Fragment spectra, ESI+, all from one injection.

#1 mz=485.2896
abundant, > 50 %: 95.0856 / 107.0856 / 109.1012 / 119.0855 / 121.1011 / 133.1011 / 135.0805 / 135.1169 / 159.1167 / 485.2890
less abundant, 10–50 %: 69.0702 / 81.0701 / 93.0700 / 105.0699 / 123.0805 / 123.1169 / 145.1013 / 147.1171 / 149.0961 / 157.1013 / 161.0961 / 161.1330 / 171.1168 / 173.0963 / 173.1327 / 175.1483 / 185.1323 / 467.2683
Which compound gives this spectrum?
Ion formula C29H41O6+; adduct and structure open. Estimated probability 0.98. Retention 4.9 min.
Annotated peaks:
- 485.2890 = C29H41O6+ (precursor)
- 185.1323 = C14H17+
- 175.1483 = C13H19+
- 173.0963 = C12H13O+
- 171.1168 = C13H15+
- 161.0961 = C11H13O+
- 157.1013 = C12H13+
- 149.0961 = C10H13O+
- 135.0805 = C9H11O+
- 123.0805 = C8H11O+
- 119.0855 = C9H11+
- 109.1012 = C8H13+
- 107.0856 = C8H11+
- 105.0699 = C8H9+
- 95.0856 = C7H11+
- 93.0700 = C7H9+
- 81.0701 = C6H9+
- 69.0702 = C5H9+

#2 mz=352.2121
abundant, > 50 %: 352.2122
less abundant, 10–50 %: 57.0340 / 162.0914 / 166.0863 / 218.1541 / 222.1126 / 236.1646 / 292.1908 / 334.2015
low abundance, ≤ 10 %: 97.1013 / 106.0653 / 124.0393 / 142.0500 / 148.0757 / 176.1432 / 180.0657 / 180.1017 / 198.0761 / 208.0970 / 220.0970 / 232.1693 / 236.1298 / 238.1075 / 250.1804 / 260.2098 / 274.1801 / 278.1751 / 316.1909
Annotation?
Ion C19H30NO5+, likely [M+H]+ of C19H29NO5; structure open. Estimated probability 0.81. Retention 4.7 min.
Annotated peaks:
- 352.2122 = C19H30NO5+ (precursor)
- 334.2015 = C19H28NO4+ loss of H2O
- 316.1909 = C19H26NO3+ loss of 2 H2O
- 292.1908 = C17H26NO3+ loss of C2H4O2
- 278.1751 = C16H24NO3+ loss of C3H6O2
- 274.1801 = C17H24NO2+ loss of C2H6O3
- 250.1804 = C15H24NO2+ loss of C4H6O3
- 238.1075 = C12H16NO4+ loss of C7H14O
- 236.1646 = C14H22NO2+ loss of C5H8O3
- 232.1693 = C15H22NO+ loss of C4H8O4
- 222.1126 = C12H16NO3+ loss of C7H14O2
- 218.1541 = C14H20NO+ loss of C5H10O4
- 208.0970 = C11H14NO3+ loss of C8H16O2
- 198.0761 = C9H12NO4+ loss of C10H18O
- 180.1017 = C10H14NO2+ loss of C9H16O3
- 180.0657 = C9H10NO3+ loss of C10H20O2
- 176.1432 = C12H18N+ loss of C7H12O5
- 166.0863 = C9H12NO2+ loss of C10H18O3
- 162.0914 = C10H12NO+ loss of C9H18O4
- 148.0757 = C9H10NO+
- 142.0500 = C6H8NO3+
- 124.0393 = C6H6NO2+
- 106.0653 = C7H8N+
- 57.0340 = C3H5O+

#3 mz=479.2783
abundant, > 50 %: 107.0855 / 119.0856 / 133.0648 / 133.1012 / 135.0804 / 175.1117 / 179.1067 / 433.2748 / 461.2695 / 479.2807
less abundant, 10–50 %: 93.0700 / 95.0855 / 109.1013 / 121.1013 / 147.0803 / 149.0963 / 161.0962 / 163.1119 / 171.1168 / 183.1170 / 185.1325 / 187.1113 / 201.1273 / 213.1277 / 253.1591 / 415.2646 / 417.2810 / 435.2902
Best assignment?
Ion formula probably C30H39O5+. Estimated probability 0.86. Retention 5.0 min.
Annotated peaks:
- 479.2807 = C30H39O5+ (precursor)
- 461.2695 = C30H37O4+ loss of H2O
- 435.2902 = C29H39O3+ loss of CO2
- 433.2748 = C29H37O3+ loss of CH2O2
- 415.2646 = C29H35O2+ loss of CH2O2 + H2O
- 253.1591 = C18H21O+
- 213.1277 = C15H17O+
- 201.1273 = C14H17O+
- 187.1113 = C13H15O+
- 185.1325 = C14H17+
- 183.1170 = C14H15+
- 179.1067 = C11H15O2+
- 175.1117 = C12H15O+
- 171.1168 = C13H15+
- 163.1119 = C11H15O+
- 161.0962 = C11H13O+
- 149.0963 = C10H13O+
- 147.0803 = C10H11O+
- 135.0804 = C9H11O+
- 133.0648 = C9H9O+
- 119.0856 = C9H11+
- 109.1013 = C8H13+
- 107.0855 = C8H11+
- 95.0855 = C7H11+
- 93.0700 = C7H9+

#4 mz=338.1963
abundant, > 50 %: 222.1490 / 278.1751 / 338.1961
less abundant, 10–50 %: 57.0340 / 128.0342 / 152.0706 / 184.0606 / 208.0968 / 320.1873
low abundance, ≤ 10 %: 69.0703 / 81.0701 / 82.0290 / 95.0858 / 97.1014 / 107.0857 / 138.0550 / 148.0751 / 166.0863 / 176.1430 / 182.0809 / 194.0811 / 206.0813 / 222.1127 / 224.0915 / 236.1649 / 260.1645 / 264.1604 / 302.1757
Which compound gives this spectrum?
Ion formula C18H28NO5+; adduct and structure open. Estimated probability 0.99. Retention 4.5 min.
Annotated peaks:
- 338.1961 = C18H28NO5+ (precursor)
- 302.1757 = C18H24NO3+ loss of 2 H2O
- 278.1751 = C16H24NO3+ loss of C2H4O2
- 264.1604 = C15H22NO3+ loss of C3H6O2
- 260.1645 = C16H22NO2+ loss of C2H6O3
- 236.1649 = C14H22NO2+ loss of C4H6O3
- 224.0915 = C11H14NO4+ loss of C7H14O
- 222.1490 = C13H20NO2+ loss of C5H8O3
- 222.1127 = C12H16NO3+ loss of C6H12O2
- 208.0968 = C11H14NO3+ loss of C7H14O2
- 194.0811 = C10H12NO3+ loss of C8H16O2
- 184.0606 = C8H10NO4+ loss of C10H18O
- 176.1430 = C12H18N+ loss of C6H10O5
- 166.0863 = C9H12NO2+ loss of C9H16O3
- 152.0706 = C8H10NO2+ loss of C10H18O3
- 128.0342 = C5H6NO3+
- 57.0340 = C3H5O+

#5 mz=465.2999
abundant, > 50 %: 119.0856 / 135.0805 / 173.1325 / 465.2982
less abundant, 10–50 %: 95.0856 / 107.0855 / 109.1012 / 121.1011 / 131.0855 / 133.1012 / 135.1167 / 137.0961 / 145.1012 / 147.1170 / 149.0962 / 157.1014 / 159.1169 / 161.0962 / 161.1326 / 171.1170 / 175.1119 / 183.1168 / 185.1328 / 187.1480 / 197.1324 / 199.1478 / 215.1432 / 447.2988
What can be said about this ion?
Ion formula C30H41O4+; adduct and structure open. Estimated probability 0.98. Retention 5.2 min.
Annotated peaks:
- 465.2982 = C30H41O4+ (precursor)
- 215.1432 = C15H19O+
- 199.1478 = C15H19+
- 197.1324 = C15H17+
- 187.1480 = C14H19+
- 185.1328 = C14H17+
- 183.1168 = C14H15+
- 175.1119 = C12H15O+
- 171.1170 = C13H15+
- 161.0962 = C11H13O+
- 157.1014 = C12H13+
- 149.0962 = C10H13O+
- 137.0961 = C9H13O+
- 135.0805 = C9H11O+
- 131.0855 = C10H11+
- 119.0856 = C9H11+
- 109.1012 = C8H13+
- 107.0855 = C8H11+
- 95.0856 = C7H11+

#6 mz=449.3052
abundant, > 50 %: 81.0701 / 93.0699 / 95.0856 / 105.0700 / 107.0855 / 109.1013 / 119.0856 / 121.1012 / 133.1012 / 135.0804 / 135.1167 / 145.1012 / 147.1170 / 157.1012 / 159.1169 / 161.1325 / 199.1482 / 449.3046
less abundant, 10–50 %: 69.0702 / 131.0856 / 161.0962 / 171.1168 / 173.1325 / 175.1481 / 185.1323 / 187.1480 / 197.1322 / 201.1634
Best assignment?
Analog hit: enoxolone | CC1(C(=O)O)CCC2(C)CCC3(C)C(=CC(=O)C4C5(C)CCC(O)C(C)(C)C5CCC43C)C2C1 | [M+H-H2O]+ | delta -4.0313 | -H4. That gives C30H41O3+. The scaffold is a hypothesis. Retention 4.7 min.
Annotated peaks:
- 449.3046 = C30H41O3+ (precursor)
- 201.1634 = C15H21+
- 199.1482 = C15H19+
- 197.1322 = C15H17+
- 187.1480 = C14H19+
- 185.1323 = C14H17+
- 175.1481 = C13H19+
- 171.1168 = C13H15+
- 161.0962 = C11H13O+
- 157.1012 = C12H13+
- 135.0804 = C9H11O+
- 131.0856 = C10H11+
- 119.0856 = C9H11+
- 109.1013 = C8H13+
- 107.0855 = C8H11+
- 105.0700 = C8H9+
- 95.0856 = C7H11+
- 93.0699 = C7H9+
- 81.0701 = C6H9+
- 69.0702 = C5H9+

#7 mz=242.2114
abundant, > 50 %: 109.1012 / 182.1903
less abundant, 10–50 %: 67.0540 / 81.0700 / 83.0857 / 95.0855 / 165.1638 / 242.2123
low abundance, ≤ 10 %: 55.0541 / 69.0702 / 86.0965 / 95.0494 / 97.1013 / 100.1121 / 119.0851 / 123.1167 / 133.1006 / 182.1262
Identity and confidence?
Ion C14H28NO2+, likely [M+H]+ of C14H27NO2; structure open. Estimated probability 0.84. Retention 4.6 min.
Annotated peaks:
- 242.2123 = C14H28NO2+ (precursor)
- 182.1903 = C12H24N+ loss of C2H4O2
- 165.1638 = C12H21+ loss of C2H7NO2
- 109.1012 = C8H13+ loss of C6H15NO2
- 97.1013 = C7H13+ loss of C7H15NO2
- 95.0855 = C7H11+ loss of C7H17NO2
- 95.0494 = C6H7O+ loss of C8H21NO
- 83.0857 = C6H11+ loss of C8H17NO2
- 81.0700 = C6H9+ loss of C8H19NO2
- 69.0702 = C5H9+ loss of C9H19NO2
- 67.0540 = C5H7+ loss of C9H21NO2
- 55.0541 = C4H7+ loss of C10H21NO2

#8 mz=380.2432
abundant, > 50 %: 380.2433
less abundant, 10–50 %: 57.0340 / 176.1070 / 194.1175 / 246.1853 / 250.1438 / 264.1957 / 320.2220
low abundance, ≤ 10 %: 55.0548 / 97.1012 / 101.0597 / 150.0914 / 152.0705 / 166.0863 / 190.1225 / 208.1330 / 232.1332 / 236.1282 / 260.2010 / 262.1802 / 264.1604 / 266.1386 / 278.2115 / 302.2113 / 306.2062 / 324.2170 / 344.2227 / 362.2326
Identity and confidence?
Ion formula C21H34NO5+; adduct and structure open. Estimated probability 1.00. Retention 4.9 min.
Annotated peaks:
- 380.2433 = C21H34NO5+ (precursor)
- 362.2326 = C21H32NO4+ loss of H2O
- 344.2227 = C21H30NO3+ loss of 2 H2O
- 324.2170 = C18H30NO4+ loss of C3H4O
- 320.2220 = C19H30NO3+ loss of C2H4O2
- 306.2062 = C18H28NO3+ loss of C3H6O2
- 302.2113 = C19H28NO2+ loss of C2H6O3
- 278.2115 = C17H28NO2+ loss of C4H6O3
- 266.1386 = C14H20NO4+ loss of C7H14O
- 264.1957 = C16H26NO2+ loss of C5H8O3
- 264.1604 = C15H22NO3+ loss of C6H12O2
- 262.1802 = C16H24NO2+ loss of C5H10O3
- 260.2010 = C17H26NO+ loss of C4H8O4
- 250.1438 = C14H20NO3+ loss of C7H14O2
- 246.1853 = C16H24NO+ loss of C5H10O4
- 236.1282 = C13H18NO3+ loss of C8H16O2
- 232.1332 = C14H18NO2+ loss of C7H16O3
- 208.1330 = C12H18NO2+ loss of C9H16O3
- 194.1175 = C11H16NO2+ loss of C10H18O3
- 190.1225 = C12H16NO+ loss of C9H18O4
- 176.1070 = C11H14NO+
- 152.0705 = C8H10NO2+
- 150.0914 = C9H12NO+
- 101.0597 = C5H9O2+
- 57.0340 = C3H5O+

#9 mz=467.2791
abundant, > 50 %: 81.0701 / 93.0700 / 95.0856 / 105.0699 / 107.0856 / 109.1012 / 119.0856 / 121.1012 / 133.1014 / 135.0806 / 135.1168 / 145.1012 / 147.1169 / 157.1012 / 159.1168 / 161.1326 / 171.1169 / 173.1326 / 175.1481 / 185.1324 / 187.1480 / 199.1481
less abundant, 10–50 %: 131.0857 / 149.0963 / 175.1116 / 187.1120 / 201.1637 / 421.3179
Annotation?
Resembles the [M+H]+ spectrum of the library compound (C#CCOC(=O)C1(C)CCC2(C)CCC3(C)C(=C2C1)CC(=O)C1C2(C)CCC(OC(C)=O)C(C)(C)C2CCC13C, m/z 551.3731); the precursor differs by -C6H12. Ion C29H39O5+, neutral C29H38O5. Treat the relationship as a lead only. Retention 4.7 min.
Annotated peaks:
- 201.1637 = C15H21+
- 199.1481 = C15H19+
- 187.1480 = C14H19+
- 187.1120 = C13H15O+
- 185.1324 = C14H17+
- 175.1481 = C13H19+
- 175.1116 = C12H15O+
- 171.1169 = C13H15+
- 157.1012 = C12H13+
- 149.0963 = C10H13O+
- 135.0806 = C9H11O+
- 131.0857 = C10H11+
- 119.0856 = C9H11+
- 109.1012 = C8H13+
- 107.0856 = C8H11+
- 105.0699 = C8H9+
- 95.0856 = C7H11+
- 93.0700 = C7H9+
- 81.0701 = C6H9+

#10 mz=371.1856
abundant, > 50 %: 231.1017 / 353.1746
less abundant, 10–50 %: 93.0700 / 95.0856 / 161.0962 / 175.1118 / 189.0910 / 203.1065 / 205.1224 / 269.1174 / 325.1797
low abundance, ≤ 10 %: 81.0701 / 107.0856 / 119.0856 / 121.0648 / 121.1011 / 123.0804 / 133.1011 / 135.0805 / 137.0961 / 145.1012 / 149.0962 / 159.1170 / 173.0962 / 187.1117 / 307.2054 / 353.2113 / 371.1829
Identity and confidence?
Ion formula C22H27O5+; adduct and structure open. Estimated probability 1.00. Retention 4.7 min.
Annotated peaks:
- 371.1829 = C22H27O5+ (precursor)
- 353.1746 = C22H25O4+ loss of H2O
- 325.1797 = C21H25O3+ loss of CH2O2
- 269.1174 = C17H17O3+ loss of C5H10O2
- 231.1017 = C14H15O3+ loss of C8H12O2
- 205.1224 = C13H17O2+ loss of C9H10O3
- 203.1065 = C13H15O2+ loss of C9H12O3
- 189.0910 = C12H13O2+ loss of C10H14O3
- 187.1117 = C13H15O+ loss of C9H12O4
- 175.1118 = C12H15O+ loss of C10H12O4
- 173.0962 = C12H13O+ loss of C10H14O4
- 161.0962 = C11H13O+
- 149.0962 = C10H13O+
- 137.0961 = C9H13O+
- 135.0805 = C9H11O+
- 123.0804 = C8H11O+
- 121.0648 = C8H9O+
- 119.0856 = C9H11+
- 107.0856 = C8H11+
- 95.0856 = C7H11+
- 93.0700 = C7H9+
- 81.0701 = C6H9+

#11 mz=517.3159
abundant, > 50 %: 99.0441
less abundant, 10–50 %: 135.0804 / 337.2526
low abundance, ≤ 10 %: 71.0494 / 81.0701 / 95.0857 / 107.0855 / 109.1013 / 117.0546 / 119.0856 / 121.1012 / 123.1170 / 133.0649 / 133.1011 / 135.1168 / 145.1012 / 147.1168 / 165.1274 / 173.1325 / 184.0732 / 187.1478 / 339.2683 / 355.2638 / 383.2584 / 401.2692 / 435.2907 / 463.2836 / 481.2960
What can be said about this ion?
Ion formula C30H45O7+; adduct and structure open. Estimated probability 0.98. Retention 4.7 min.
Annotated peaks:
- 481.2960 = C30H41O5+ loss of 2 H2O
- 463.2836 = C30H39O4+ loss of 3 H2O
- 435.2907 = C29H39O3+ loss of CH6O4
- 401.2692 = C25H37O4+ loss of C5H8O3
- 383.2584 = C25H35O3+ loss of C5H10O4
- 355.2638 = C24H35O2+ loss of C6H10O5
- 339.2683 = C24H35O+ loss of C6H10O6
- 337.2526 = C24H33O+ loss of C6H12O6
- 187.1478 = C14H19+
- 165.1274 = C11H17O+
- 135.0804 = C9H11O+
- 133.0649 = C9H9O+
- 119.0856 = C9H11+
- 117.0546 = C5H9O3+
- 109.1013 = C8H13+
- 107.0855 = C8H11+
- 99.0441 = C5H7O2+
- 81.0701 = C6H9+
- 71.0494 = C4H7O+

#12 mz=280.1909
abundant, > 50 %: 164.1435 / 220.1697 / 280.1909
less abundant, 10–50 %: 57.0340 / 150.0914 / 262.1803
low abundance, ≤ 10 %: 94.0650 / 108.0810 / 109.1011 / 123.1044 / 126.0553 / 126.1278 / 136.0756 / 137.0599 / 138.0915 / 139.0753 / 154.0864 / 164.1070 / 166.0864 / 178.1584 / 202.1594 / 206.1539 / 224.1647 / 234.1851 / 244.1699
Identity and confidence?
Ion formula C16H26NO3+; adduct and structure open. Estimated probability 1.00. Retention 4.7 min.
Annotated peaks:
- 280.1909 = C16H26NO3+ (precursor)
- 262.1803 = C16H24NO2+ loss of H2O
- 244.1699 = C16H22NO+ loss of 2 H2O
- 234.1851 = C15H24NO+ loss of CH2O2
- 220.1697 = C14H22NO+ loss of C2H4O2
- 206.1539 = C13H20NO+ loss of C3H6O2
- 202.1594 = C14H20N+ loss of C2H6O3
- 164.1435 = C11H18N+ loss of C5H8O3
- 164.1070 = C10H14NO+ loss of C6H12O2
- 150.0914 = C9H12NO+ loss of C7H14O2
- 57.0340 = C3H5O+

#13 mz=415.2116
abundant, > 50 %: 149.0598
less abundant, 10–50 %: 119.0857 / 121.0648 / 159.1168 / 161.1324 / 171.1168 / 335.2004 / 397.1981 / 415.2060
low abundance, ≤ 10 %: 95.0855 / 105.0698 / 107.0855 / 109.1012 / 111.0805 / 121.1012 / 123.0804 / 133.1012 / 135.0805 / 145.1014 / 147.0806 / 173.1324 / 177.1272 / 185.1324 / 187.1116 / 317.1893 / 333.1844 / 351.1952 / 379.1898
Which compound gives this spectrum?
Ion formula C24H31O6+; adduct and structure open. Estimated probability 0.99. Retention 4.7 min.
Annotated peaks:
- 379.1898 = C24H27O4+ loss of 2 H2O
- 351.1952 = C23H27O3+ loss of CH2O2 + H2O
- 335.2004 = C23H27O2+ loss of CH4O4
- 333.1844 = C23H25O2+ loss of CH6O4
- 317.1893 = C23H25O+ loss of CH6O5
- 187.1116 = C13H15O+
- 185.1324 = C14H17+
- 177.1272 = C12H17O+
- 171.1168 = C13H15+
- 149.0598 = C9H9O2+
- 147.0806 = C10H11O+
- 135.0805 = C9H11O+
- 123.0804 = C8H11O+
- 121.0648 = C8H9O+
- 119.0857 = C9H11+
- 111.0805 = C7H11O+
- 109.1012 = C8H13+
- 107.0855 = C8H11+
- 105.0698 = C8H9+
- 95.0855 = C7H11+

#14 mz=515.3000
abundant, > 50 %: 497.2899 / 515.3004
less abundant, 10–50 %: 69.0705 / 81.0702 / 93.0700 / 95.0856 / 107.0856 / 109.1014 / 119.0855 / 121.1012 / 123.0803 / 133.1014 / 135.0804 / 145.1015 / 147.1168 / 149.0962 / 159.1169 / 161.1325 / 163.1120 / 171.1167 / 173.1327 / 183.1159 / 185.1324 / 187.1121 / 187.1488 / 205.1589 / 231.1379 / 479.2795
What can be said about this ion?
Ion formula C30H43O7+; adduct and structure open. Estimated probability 0.92. Retention 4.8 min.
Annotated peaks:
- 515.3004 = C30H43O7+ (precursor)
- 497.2899 = C30H41O6+ loss of H2O
- 479.2795 = C30H39O5+ loss of 2 H2O
- 231.1379 = C15H19O2+
- 205.1589 = C14H21O+
- 187.1488 = C14H19+
- 187.1121 = C13H15O+
- 185.1324 = C14H17+
- 183.1159 = C14H15+
- 171.1167 = C13H15+
- 163.1120 = C11H15O+
- 149.0962 = C10H13O+
- 135.0804 = C9H11O+
- 123.0803 = C8H11O+
- 119.0855 = C9H11+
- 109.1014 = C8H13+
- 107.0856 = C8H11+
- 95.0856 = C7H11+
- 93.0700 = C7H9+
- 81.0702 = C6H9+
- 69.0705 = C5H9+

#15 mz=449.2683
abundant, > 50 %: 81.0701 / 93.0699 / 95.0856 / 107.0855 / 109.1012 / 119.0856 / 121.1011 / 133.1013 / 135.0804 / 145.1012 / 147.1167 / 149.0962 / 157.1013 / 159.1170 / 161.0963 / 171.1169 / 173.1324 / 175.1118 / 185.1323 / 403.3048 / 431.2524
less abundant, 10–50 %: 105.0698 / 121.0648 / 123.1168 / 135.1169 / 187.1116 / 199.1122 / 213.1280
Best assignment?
Ion formula probably C29H37O4+. Estimated probability 0.77. Retention 5.1 min.
Annotated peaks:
- 213.1280 = C15H17O+
- 199.1122 = C14H15O+
- 187.1116 = C13H15O+
- 185.1323 = C14H17+
- 175.1118 = C12H15O+
- 171.1169 = C13H15+
- 161.0963 = C11H13O+
- 157.1013 = C12H13+
- 149.0962 = C10H13O+
- 135.0804 = C9H11O+
- 121.0648 = C8H9O+
- 119.0856 = C9H11+
- 109.1012 = C8H13+
- 107.0855 = C8H11+
- 105.0698 = C8H9+
- 95.0856 = C7H11+
- 93.0699 = C7H9+
- 81.0701 = C6H9+

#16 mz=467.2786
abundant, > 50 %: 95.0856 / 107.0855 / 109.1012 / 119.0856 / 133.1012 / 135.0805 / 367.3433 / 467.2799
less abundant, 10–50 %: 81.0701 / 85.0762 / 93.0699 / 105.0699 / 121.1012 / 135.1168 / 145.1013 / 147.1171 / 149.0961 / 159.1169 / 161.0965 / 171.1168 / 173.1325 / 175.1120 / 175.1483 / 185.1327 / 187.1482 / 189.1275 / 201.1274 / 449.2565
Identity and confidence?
Ion formula C29H39O5+; adduct and structure open. Estimated probability 0.94. Retention 5.0 min.
Annotated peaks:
- 467.2799 = C29H39O5+ (precursor)
- 201.1274 = C14H17O+
- 189.1275 = C13H17O+
- 187.1482 = C14H19+
- 185.1327 = C14H17+
- 175.1483 = C13H19+
- 175.1120 = C12H15O+
- 171.1168 = C13H15+
- 161.0965 = C11H13O+
- 149.0961 = C10H13O+
- 135.0805 = C9H11O+
- 119.0856 = C9H11+
- 109.1012 = C8H13+
- 107.0855 = C8H11+
- 105.0699 = C8H9+
- 95.0856 = C7H11+
- 93.0699 = C7H9+
- 81.0701 = C6H9+

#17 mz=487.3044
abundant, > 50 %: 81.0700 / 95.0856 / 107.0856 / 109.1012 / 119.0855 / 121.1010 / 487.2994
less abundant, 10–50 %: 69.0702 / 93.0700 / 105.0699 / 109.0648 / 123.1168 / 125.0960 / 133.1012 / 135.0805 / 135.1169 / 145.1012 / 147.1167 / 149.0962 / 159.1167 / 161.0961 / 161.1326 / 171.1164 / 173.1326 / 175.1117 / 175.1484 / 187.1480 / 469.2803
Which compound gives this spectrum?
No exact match. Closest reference: Alisol C monoacetate, CC(=O)OC(CC(C)C1=C2CC(O)C3C4(C)CCC(=O)C(C)(C)C4CCC3(C)C2(C)CC1=O)C1OC1(C)C ([M+H]+ 529.3524), shifted by -42.0470 (-C3H6). Formula C29H42O6, [M+H]+. The formula is firmer than the structure. Retention 5.3 min.
Annotated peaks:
- 187.1480 = C14H19+
- 175.1117 = C12H15O+
- 171.1164 = C13H15+
- 161.0961 = C11H13O+
- 149.0962 = C10H13O+
- 135.0805 = C9H11O+
- 119.0855 = C9H11+
- 109.1012 = C8H13+
- 109.0648 = C7H9O+
- 107.0856 = C8H11+
- 105.0699 = C8H9+
- 95.0856 = C7H11+
- 93.0700 = C7H9+
- 81.0700 = C6H9+
- 69.0702 = C5H9+

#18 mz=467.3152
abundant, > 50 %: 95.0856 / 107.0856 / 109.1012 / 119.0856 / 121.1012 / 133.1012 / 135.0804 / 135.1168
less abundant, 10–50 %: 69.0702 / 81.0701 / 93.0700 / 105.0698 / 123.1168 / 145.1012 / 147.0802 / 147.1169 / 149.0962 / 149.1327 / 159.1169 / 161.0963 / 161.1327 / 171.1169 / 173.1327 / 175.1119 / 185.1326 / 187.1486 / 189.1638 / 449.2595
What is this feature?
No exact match. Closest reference: Alisol B 23-acetate, CC(=O)OC(CC(C)C1=C2CC(O)C3C4(C)CCC(=O)C(C)(C)C4CCC3(C)C2(C)CC1)C1OC1(C)C ([M+H-H2O]+ 497.3625), shifted by -30.0470 (-C2H6). Ion formula C30H43O4+. The formula is firmer than the structure. Retention 4.6 min.
Annotated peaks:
- 189.1638 = C14H21+
- 187.1486 = C14H19+
- 185.1326 = C14H17+
- 175.1119 = C12H15O+
- 171.1169 = C13H15+
- 149.1327 = C11H17+
- 149.0962 = C10H13O+
- 147.0802 = C10H11O+
- 119.0856 = C9H11+
- 109.1012 = C8H13+
- 107.0856 = C8H11+
- 105.0698 = C8H9+
- 95.0856 = C7H11+
- 93.0700 = C7H9+
- 81.0701 = C6H9+
- 69.0702 = C5H9+

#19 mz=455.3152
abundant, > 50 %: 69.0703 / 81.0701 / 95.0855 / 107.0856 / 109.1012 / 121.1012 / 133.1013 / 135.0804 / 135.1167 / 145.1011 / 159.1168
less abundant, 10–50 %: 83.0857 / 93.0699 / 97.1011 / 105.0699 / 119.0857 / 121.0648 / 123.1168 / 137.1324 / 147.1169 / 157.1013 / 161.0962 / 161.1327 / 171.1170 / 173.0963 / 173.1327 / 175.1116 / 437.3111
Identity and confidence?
Level 3: related to the [M+H]+ ion of a known compound, CC1(C(=O)O)CCC2(C)CCC3(C)C(=C2C1)CC(=O)C1C2(C)CCC(=O)C(C)(C)C2CCC13C, with -CH2 (-14.0157 Da). Formula C29H42O4, [M+H]+. Reads as one CH2 fewer (demethylated form or lower homolog). Treat the relationship as a lead only. Retention 4.9 min.
Annotated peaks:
- 175.1116 = C12H15O+
- 171.1170 = C13H15+
- 161.0962 = C11H13O+
- 157.1013 = C12H13+
- 135.0804 = C9H11O+
- 121.0648 = C8H9O+
- 119.0857 = C9H11+
- 109.1012 = C8H13+
- 107.0856 = C8H11+
- 105.0699 = C8H9+
- 95.0855 = C7H11+
- 93.0699 = C7H9+
- 81.0701 = C6H9+
- 69.0703 = C5H9+

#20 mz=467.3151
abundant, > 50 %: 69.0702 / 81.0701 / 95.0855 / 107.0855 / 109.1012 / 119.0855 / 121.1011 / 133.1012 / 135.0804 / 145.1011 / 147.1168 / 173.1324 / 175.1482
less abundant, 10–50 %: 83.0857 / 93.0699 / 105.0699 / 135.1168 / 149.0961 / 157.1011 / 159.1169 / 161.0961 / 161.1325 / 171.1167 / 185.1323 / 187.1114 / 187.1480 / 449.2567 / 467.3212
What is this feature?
Ion formula C30H43O4+; adduct and structure open. Estimated probability 1.00. Retention 5.0 min.
Annotated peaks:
- 467.3212 = C30H43O4+ (precursor)
- 187.1480 = C14H19+
- 187.1114 = C13H15O+
- 185.1323 = C14H17+
- 175.1482 = C13H19+
- 171.1167 = C13H15+
- 161.0961 = C11H13O+
- 157.1011 = C12H13+
- 149.0961 = C10H13O+
- 135.0804 = C9H11O+
- 119.0855 = C9H11+
- 109.1012 = C8H13+
- 107.0855 = C8H11+
- 105.0699 = C8H9+
- 95.0855 = C7H11+
- 93.0699 = C7H9+
- 83.0857 = C6H11+
- 81.0701 = C6H9+
- 69.0702 = C5H9+

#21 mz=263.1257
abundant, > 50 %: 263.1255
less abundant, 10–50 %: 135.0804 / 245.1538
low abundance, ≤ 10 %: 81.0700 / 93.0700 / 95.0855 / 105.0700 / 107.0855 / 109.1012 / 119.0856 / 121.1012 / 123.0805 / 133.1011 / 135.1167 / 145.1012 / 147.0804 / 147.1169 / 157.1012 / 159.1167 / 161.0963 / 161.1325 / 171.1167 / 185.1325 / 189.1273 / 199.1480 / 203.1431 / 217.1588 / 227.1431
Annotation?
Ion C13H20NaO4+, likely [M+Na]+ of C13H20O4; structure open. Estimated probability 0.94. Retention 4.9 min.
Annotated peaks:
- 263.1255 = C13H20NaO4+ (precursor)
- 189.1273 = C13H17O+ loss of H3NaO3
- 171.1167 = C13H15+ loss of H5NaO4
- 161.0963 = C11H13O+ loss of C2H7NaO3
- 157.1012 = C12H13+ loss of CH7NaO4
- 147.0804 = C10H11O+ loss of C3H9NaO3
- 135.0804 = C9H11O+ loss of C4H9NaO3
- 123.0805 = C8H11O+ loss of C5H9NaO3
- 119.0856 = C9H11+ loss of C4H9NaO4
- 109.1012 = C8H13+ loss of C5H7NaO4
- 107.0855 = C8H11+ loss of C5H9NaO4
- 105.0700 = C8H9+ loss of C5H11NaO4
- 95.0855 = C7H11+ loss of C6H9NaO4
- 93.0700 = C7H9+ loss of C6H11NaO4
- 81.0700 = C6H9+ loss of C7H11NaO4

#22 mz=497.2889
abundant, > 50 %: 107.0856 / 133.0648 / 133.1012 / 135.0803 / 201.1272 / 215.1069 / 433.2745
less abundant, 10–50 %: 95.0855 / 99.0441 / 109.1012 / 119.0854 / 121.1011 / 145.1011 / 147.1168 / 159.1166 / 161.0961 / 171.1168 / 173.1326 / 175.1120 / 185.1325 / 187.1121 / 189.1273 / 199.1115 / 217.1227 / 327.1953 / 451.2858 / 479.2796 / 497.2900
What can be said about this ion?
Ion formula C30H41O6+; adduct and structure open. Estimated probability 1.00. Retention 5.0 min.
Annotated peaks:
- 497.2900 = C30H41O6+ (precursor)
- 479.2796 = C30H39O5+ loss of H2O
- 451.2858 = C29H39O4+ loss of CH2O2
- 433.2745 = C29H37O3+ loss of CH2O2 + H2O
- 327.1953 = C21H27O3+ loss of C9H14O3
- 217.1227 = C14H17O2+
- 215.1069 = C14H15O2+
- 201.1272 = C14H17O+
- 199.1115 = C14H15O+
- 189.1273 = C13H17O+
- 187.1121 = C13H15O+
- 185.1325 = C14H17+
- 175.1120 = C12H15O+
- 171.1168 = C13H15+
- 161.0961 = C11H13O+
- 135.0803 = C9H11O+
- 133.0648 = C9H9O+
- 119.0854 = C9H11+
- 109.1012 = C8H13+
- 107.0856 = C8H11+
- 99.0441 = C5H7O2+
- 95.0855 = C7H11+

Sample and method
Source given for the study: environmental samples
Instrument: Q Exactive
Preparation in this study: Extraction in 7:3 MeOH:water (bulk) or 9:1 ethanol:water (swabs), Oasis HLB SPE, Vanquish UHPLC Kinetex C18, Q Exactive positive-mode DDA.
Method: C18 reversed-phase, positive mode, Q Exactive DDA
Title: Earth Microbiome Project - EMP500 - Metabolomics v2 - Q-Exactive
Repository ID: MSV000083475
